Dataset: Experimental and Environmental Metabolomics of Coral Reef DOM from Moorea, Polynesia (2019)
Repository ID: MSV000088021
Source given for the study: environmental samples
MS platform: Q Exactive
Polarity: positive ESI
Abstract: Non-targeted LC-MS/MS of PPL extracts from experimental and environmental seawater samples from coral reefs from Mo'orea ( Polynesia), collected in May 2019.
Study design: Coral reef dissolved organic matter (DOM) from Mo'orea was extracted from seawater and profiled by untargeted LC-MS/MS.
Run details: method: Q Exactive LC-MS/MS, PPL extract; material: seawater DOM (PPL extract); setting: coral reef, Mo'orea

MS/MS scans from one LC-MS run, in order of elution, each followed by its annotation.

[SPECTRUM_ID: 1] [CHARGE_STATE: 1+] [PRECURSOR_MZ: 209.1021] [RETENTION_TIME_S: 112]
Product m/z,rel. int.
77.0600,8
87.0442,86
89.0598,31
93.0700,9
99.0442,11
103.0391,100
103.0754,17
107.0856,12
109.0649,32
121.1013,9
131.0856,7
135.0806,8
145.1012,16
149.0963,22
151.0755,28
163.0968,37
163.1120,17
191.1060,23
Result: Composition C8H17O6+; not identified further. Confidence 0.99.
Annotated peaks: 77.0600 C3H9O2+; 87.0442 C4H7O2+; 89.0598 C4H9O2+; 93.0700 C7H9+; 99.0442 C5H7O2+; 103.0391 C4H7O3+; 103.0754 C5H11O2+; 109.0649 C7H9O+; 163.0968 C7H15O4+ loss of CH2O2

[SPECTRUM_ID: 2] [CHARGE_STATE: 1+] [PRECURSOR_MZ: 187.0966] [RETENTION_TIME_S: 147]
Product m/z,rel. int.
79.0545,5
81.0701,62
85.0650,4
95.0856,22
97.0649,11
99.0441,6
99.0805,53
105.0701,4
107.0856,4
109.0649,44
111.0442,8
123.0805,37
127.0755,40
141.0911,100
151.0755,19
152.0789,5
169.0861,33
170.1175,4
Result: Level 3: related to the [M+H]+ ion of Hydroxyphenyllactic acid, O=C(O)C(O)Cc1ccc(O)cc1, with +H4 (+4.0313 Da). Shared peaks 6, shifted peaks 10. That gives C9H14O4 ([M+H]+). The link is tentative.
Annotated peaks: 79.0545 C6H7+; 81.0701 C6H9+; 95.0856 C7H11+ loss of C2H4O4; 97.0649 C6H9O+ loss of C3H6O3; 99.0805 C6H11O+ loss of C3H4O3; 109.0649 C7H9O+ loss of C2H6O3; 127.0755 C7H11O2+ loss of C2H4O2; 141.0911 C8H13O2+ loss of CH2O2; 151.0755 C9H11O2+ loss of 2 H2O; 169.0861 C9H13O3+ loss of H2O

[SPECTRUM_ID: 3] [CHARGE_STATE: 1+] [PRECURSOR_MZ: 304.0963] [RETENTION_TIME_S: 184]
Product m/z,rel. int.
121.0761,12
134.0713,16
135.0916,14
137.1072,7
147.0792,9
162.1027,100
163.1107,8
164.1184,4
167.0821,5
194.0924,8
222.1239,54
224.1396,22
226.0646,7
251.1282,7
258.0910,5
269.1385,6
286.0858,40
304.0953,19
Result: Ion formula probably C11H18N3O5S+. Confidence 0.53.
Annotated peaks: 121.0761 C7H9N2+; 134.0713 C7H8N3+; 135.0916 C8H11N2+; 137.1072 C8H13N2+; 162.1027 C9H12N3+; 164.1184 C9H14N3+; 167.0821 C8H11N2O2+; 194.0924 C9H12N3O2+; 222.1239 C11H16N3O2+ loss of H2O3S; 224.1396 C11H18N3O2+ loss of SO3; 226.0646 C9H12N3O2S+ loss of C2H6O3; 258.0910 C10H16N3O3S+ loss of CH2O2; 286.0858 C11H16N3O4S+ loss of H2O; 304.0953 C11H18N3O5S+ (precursor)

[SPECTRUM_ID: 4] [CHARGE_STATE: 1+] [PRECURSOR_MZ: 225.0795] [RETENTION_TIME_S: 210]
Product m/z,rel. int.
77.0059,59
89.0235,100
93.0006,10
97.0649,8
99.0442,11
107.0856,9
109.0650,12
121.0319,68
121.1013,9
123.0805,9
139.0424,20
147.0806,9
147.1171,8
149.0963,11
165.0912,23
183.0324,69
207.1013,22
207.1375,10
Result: Likely formula C8H16O5S ([M+H]+, ion C8H17O5S+). Confidence 0.93.
Annotated peaks: 77.0059 C2H5OS+; 89.0235 C3H5O3+; 93.0006 C2H5O2S+; 97.0649 C6H9O+; 99.0442 C5H7O2+; 107.0856 C8H11+; 109.0650 C7H9O+; 121.0319 C4H9O2S+; 139.0424 C4H11O3S+ loss of C4H6O2; 183.0324 C5H11O5S+ loss of C3H6

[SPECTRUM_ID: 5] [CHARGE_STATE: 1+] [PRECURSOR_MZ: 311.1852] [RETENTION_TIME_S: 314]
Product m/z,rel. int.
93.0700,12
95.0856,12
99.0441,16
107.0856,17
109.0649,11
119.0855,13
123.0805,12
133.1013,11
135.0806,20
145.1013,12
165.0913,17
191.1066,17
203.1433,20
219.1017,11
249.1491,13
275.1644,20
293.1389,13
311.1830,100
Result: Unassigned.

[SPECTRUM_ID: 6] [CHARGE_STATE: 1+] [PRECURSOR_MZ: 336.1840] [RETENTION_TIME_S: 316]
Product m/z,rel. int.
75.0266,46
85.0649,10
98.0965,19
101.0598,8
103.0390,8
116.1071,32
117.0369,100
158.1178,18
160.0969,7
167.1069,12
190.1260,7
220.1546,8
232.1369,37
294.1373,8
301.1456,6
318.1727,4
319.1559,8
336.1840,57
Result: Ion formula probably C15H30NO5S+. Confidence 0.88.
Annotated peaks: 75.0266 C3H7S+; 85.0649 C5H9O+; 98.0965 C6H12N+; 101.0598 C5H9O2+; 103.0390 C4H7O3+; 116.1071 C6H14NO+; 117.0369 C5H9OS+; 158.1178 C8H16NO2+; 160.0969 C7H14NO3+; 167.1069 C10H15O2+; 190.1260 C9H20NOS+; 220.1546 C10H22NO4+; 232.1369 C11H22NO2S+; 294.1373 C12H24NO5S+ loss of C3H6; 318.1727 C15H28NO4S+ loss of H2O; 336.1840 C15H30NO5S+ (precursor)

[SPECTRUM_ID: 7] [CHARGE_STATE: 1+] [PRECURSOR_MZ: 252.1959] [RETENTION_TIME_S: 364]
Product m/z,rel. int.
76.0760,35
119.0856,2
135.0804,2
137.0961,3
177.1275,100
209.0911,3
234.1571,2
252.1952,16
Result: Composition C15H26NO2+; not identified further. Confidence 1.00.
Annotated peaks: 76.0760 C3H10NO+; 177.1275 C12H17O+ loss of C3H9NO; 252.1952 C15H26NO2+ (precursor)

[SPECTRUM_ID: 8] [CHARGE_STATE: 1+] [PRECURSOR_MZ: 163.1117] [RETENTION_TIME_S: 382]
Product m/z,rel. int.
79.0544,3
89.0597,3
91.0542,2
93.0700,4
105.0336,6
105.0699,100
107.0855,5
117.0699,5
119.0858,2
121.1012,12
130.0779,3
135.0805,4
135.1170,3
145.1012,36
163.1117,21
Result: Composition C11H15O+; not identified further. Confidence 1.00.
Annotated peaks: 105.0336 C7H5O+ loss of C4H10; 105.0699 C8H9+ loss of C3H6O; 107.0855 C8H11+ loss of C3H4O; 117.0699 C9H9+ loss of C2H6O; 145.1012 C11H13+ loss of H2O; 163.1117 C11H15O+ (precursor)

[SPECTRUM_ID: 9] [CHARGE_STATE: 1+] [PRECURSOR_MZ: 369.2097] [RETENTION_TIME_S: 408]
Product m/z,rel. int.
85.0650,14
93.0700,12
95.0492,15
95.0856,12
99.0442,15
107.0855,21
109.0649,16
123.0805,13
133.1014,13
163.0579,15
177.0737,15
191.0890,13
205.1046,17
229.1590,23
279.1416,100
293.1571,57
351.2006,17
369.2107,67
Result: Precursor ion composition C20H33O4S+; no structure assigned.
Annotated peaks: 85.0650 C5H9O+; 93.0700 C7H9+; 95.0492 C6H7O+; 95.0856 C7H11+; 99.0442 C5H7O2+; 107.0855 C8H11+; 109.0649 C7H9O+; 163.0579 C10H11S+; 177.0737 C11H13S+; 191.0890 C12H15S+; 205.1046 C13H17S+; 229.1590 C16H21O+; 279.1416 C16H23O2S+ loss of C4H10O2; 293.1571 C17H25O2S+ loss of C3H8O2; 369.2107 C20H33O4S+ (precursor)

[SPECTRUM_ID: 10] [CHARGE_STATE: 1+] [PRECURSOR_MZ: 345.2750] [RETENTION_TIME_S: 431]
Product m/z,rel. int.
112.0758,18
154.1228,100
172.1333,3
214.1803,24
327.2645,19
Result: Likely formula C18H36N2O4 ([M+H]+, ion C18H37N2O4+). Confidence 0.74.
Annotated peaks: 112.0758 C6H10NO+; 154.1228 C9H16NO+; 214.1803 C12H24NO2+; 327.2645 C18H35N2O3+ loss of H2O

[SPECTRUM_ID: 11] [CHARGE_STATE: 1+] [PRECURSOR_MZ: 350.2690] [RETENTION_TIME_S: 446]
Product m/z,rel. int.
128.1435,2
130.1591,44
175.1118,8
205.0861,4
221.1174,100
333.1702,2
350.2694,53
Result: Composition C21H36NO3+; not identified further. Confidence 0.99.
Annotated peaks: 130.1591 C8H20N+; 175.1118 C12H15O+; 221.1174 C13H17O3+; 350.2694 C21H36NO3+ (precursor)

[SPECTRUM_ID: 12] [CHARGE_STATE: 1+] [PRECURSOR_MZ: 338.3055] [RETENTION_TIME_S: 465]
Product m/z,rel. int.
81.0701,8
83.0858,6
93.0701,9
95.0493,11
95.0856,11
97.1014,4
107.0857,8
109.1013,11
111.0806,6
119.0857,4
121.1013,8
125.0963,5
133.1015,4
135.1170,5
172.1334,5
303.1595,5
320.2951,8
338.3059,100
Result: Composition C21H40NO2+; not identified further. Confidence 0.98.
Annotated peaks: 81.0701 C6H9+; 83.0858 C6H11+; 93.0701 C7H9+; 95.0493 C6H7O+; 95.0856 C7H11+; 97.1014 C7H13+; 107.0857 C8H11+; 109.1013 C8H13+; 111.0806 C7H11O+; 119.0857 C9H11+; 125.0963 C8H13O+; 135.1170 C10H15+; 172.1334 C9H18NO2+; 320.2951 C21H38NO+ loss of H2O; 338.3059 C21H40NO2+ (precursor)

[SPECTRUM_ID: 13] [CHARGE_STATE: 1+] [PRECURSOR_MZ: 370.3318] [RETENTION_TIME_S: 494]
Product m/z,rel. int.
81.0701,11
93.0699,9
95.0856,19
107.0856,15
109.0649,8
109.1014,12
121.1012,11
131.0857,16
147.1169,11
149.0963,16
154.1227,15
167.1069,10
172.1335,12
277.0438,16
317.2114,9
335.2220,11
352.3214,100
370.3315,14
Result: Ion formula probably C22H44NO3+. Confidence 0.86.
Annotated peaks: 81.0701 C6H9+; 93.0699 C7H9+; 95.0856 C7H11+; 107.0856 C8H11+; 109.0649 C7H9O+; 109.1014 C8H13+; 131.0857 C10H11+; 147.1169 C11H15+; 149.0963 C10H13O+; 154.1227 C9H16NO+; 167.1069 C10H15O2+; 172.1335 C9H18NO2+; 352.3214 C22H42NO2+ loss of H2O; 370.3315 C22H44NO3+ (precursor)

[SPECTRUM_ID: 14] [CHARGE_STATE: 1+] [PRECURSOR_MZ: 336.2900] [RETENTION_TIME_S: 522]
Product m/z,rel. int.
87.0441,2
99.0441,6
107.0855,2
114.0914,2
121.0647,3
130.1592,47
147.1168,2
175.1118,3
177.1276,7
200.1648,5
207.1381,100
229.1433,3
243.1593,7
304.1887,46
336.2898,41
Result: Composition C21H38NO2+; not identified further. Confidence 0.99.
Annotated peaks: 99.0441 C5H7O2+; 130.1592 C8H20N+; 177.1276 C12H17O+; 200.1648 C11H22NO2+; 207.1381 C13H19O2+; 336.2898 C21H38NO2+ (precursor)

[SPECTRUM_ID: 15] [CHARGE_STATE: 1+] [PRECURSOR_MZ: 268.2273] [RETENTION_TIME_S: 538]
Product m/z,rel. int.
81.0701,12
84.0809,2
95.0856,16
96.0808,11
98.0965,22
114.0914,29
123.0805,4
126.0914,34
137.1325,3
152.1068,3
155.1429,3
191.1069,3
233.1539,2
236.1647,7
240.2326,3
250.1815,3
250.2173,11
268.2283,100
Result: Composition C16H30NO2+; not identified further. Confidence 0.99.
Annotated peaks: 81.0701 C6H9+; 84.0809 C5H10N+; 95.0856 C7H11+; 96.0808 C6H10N+; 98.0965 C6H12N+; 114.0914 C6H12NO+; 126.0914 C7H12NO+; 137.1325 C10H17+; 152.1068 C9H14NO+; 155.1429 C10H19O+; 240.2326 C15H30NO+ loss of CO; 250.2173 C16H28NO+ loss of H2O; 268.2283 C16H30NO2+ (precursor)

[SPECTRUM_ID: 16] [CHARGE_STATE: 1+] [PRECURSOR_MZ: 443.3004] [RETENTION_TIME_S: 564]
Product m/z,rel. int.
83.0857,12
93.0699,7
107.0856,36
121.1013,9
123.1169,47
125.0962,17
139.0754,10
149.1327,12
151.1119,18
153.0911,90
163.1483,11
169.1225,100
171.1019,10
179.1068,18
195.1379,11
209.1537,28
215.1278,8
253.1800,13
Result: Likely formula C24H42O7 ([M+H]+, ion C24H43O7+). Confidence 0.85.
Annotated peaks: 83.0857 C6H11+; 93.0699 C7H9+; 107.0856 C8H11+; 123.1169 C9H15+; 125.0962 C8H13O+; 139.0754 C8H11O2+; 149.1327 C11H17+; 151.1119 C10H15O+; 153.0911 C9H13O2+; 163.1483 C12H19+; 169.1225 C10H17O2+; 171.1019 C9H15O3+; 179.1068 C11H15O2+; 195.1379 C12H19O2+; 209.1537 C13H21O2+; 215.1278 C11H19O4+; 253.1800 C15H25O3+

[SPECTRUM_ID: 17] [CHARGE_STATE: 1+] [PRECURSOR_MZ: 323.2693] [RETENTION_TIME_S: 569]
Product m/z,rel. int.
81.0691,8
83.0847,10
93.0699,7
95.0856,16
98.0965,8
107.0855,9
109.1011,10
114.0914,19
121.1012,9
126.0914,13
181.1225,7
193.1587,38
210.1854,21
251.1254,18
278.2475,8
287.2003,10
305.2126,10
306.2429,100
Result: Not annotated.

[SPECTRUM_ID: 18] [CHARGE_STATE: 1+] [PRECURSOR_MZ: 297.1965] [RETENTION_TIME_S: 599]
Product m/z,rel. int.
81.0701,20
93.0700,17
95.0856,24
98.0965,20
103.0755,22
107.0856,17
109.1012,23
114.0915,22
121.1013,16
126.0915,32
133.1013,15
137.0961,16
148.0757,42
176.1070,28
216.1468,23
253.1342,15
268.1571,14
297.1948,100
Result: Likely formula C19H24N2O ([M+H]+, ion C19H25N2O+). Likely class: Benzene and substituted derivatives. Confidence 0.95.
Annotated peaks: 81.0701 C6H9+; 93.0700 C7H9+; 95.0856 C7H11+; 98.0965 C6H12N+; 107.0856 C8H11+; 109.1012 C8H13+; 114.0915 C6H12NO+; 126.0915 C7H12NO+; 137.0961 C9H13O+; 148.0757 C9H10NO+; 176.1070 C11H14NO+; 253.1342 C16H17N2O+ loss of C3H8; 268.1571 C17H20N2O+•; 297.1948 C19H25N2O+ (precursor)

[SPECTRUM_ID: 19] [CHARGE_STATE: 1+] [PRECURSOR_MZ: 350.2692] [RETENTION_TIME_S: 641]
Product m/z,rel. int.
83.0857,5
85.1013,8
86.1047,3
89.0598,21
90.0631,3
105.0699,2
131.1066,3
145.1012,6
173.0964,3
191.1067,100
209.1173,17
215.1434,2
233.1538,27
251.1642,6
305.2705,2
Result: Likely formula C21H32O3 ([M+NH4]+, ion C21H36NO3+). Confidence 0.98.
Annotated peaks: 83.0857 C6H11+; 85.1013 C6H13+; 145.1012 C11H13+; 191.1067 C12H15O2+; 209.1173 C12H17O3+; 233.1538 C15H21O2+; 251.1642 C15H23O3+ loss of C6H13N

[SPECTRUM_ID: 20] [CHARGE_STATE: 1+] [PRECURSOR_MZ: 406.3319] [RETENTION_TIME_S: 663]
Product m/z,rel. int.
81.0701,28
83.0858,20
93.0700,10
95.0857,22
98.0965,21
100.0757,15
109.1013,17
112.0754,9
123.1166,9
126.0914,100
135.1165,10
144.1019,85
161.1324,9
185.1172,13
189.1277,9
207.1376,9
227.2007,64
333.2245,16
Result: Likely formula C25H43NO3 ([M+H]+, ion C25H44NO3+). Confidence 0.82.
Annotated peaks: 81.0701 C6H9+; 83.0858 C6H11+; 93.0700 C7H9+; 95.0857 C7H11+; 98.0965 C6H12N+; 100.0757 C5H10NO+; 109.1013 C8H13+; 112.0754 C6H10NO+; 123.1166 C9H15+; 126.0914 C7H12NO+; 135.1165 C10H15+; 144.1019 C7H14NO2+; 161.1324 C12H17+; 185.1172 C10H17O3+; 189.1277 C13H17O+; 207.1376 C13H19O2+; 227.2007 C14H27O2+

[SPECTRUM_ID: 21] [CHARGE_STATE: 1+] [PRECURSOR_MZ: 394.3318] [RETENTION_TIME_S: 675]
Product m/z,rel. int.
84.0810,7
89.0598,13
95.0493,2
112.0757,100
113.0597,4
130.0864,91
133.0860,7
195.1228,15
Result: Likely formula C24H43NO3 ([M+H]+, ion C24H44NO3+). Confidence 0.85.
Annotated peaks: 84.0810 C5H10N+; 112.0757 C6H10NO+; 130.0864 C6H12NO2+

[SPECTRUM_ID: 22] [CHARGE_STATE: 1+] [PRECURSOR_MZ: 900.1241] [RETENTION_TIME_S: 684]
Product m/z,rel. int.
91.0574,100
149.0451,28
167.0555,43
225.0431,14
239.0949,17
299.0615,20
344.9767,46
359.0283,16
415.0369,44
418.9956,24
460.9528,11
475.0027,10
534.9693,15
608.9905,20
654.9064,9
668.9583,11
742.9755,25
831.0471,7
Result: Unknown.

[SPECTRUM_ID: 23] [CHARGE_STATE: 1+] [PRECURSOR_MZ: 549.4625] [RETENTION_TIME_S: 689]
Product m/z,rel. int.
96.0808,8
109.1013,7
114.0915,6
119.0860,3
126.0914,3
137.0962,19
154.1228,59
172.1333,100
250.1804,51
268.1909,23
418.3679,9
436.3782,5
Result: Ion formula probably C33H61N2O4+. Another ion of the same compound would help confirm this. Confidence 0.75.
Annotated peaks: 96.0808 C6H10N+; 109.1013 C8H13+; 114.0915 C6H12NO+; 137.0962 C9H13O+; 154.1228 C9H16NO+; 172.1333 C9H18NO2+; 250.1804 C15H24NO2+; 268.1909 C15H26NO3+; 418.3679 C27H48NO2+; 436.3782 C27H50NO3+

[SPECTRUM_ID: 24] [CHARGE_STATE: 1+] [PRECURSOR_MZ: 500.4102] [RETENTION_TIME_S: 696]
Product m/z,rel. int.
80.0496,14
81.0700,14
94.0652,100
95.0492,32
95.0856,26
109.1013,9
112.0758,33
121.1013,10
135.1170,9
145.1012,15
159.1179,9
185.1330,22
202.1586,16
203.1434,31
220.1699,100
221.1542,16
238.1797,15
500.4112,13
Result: Composition C32H54NO3+; not identified further. Confidence 0.91.
Annotated peaks: 80.0496 C5H6N+; 81.0700 C6H9+; 94.0652 C6H8N+; 95.0492 C6H7O+; 95.0856 C7H11+; 109.1013 C8H13+; 112.0758 C6H10NO+; 135.1170 C10H15+; 145.1012 C11H13+; 159.1179 C12H15+; 185.1330 C14H17+; 202.1586 C14H20N+; 203.1434 C14H19O+; 220.1699 C14H22NO+; 221.1542 C14H21O2+; 238.1797 C14H24NO2+; 500.4112 C32H54NO3+ (precursor)
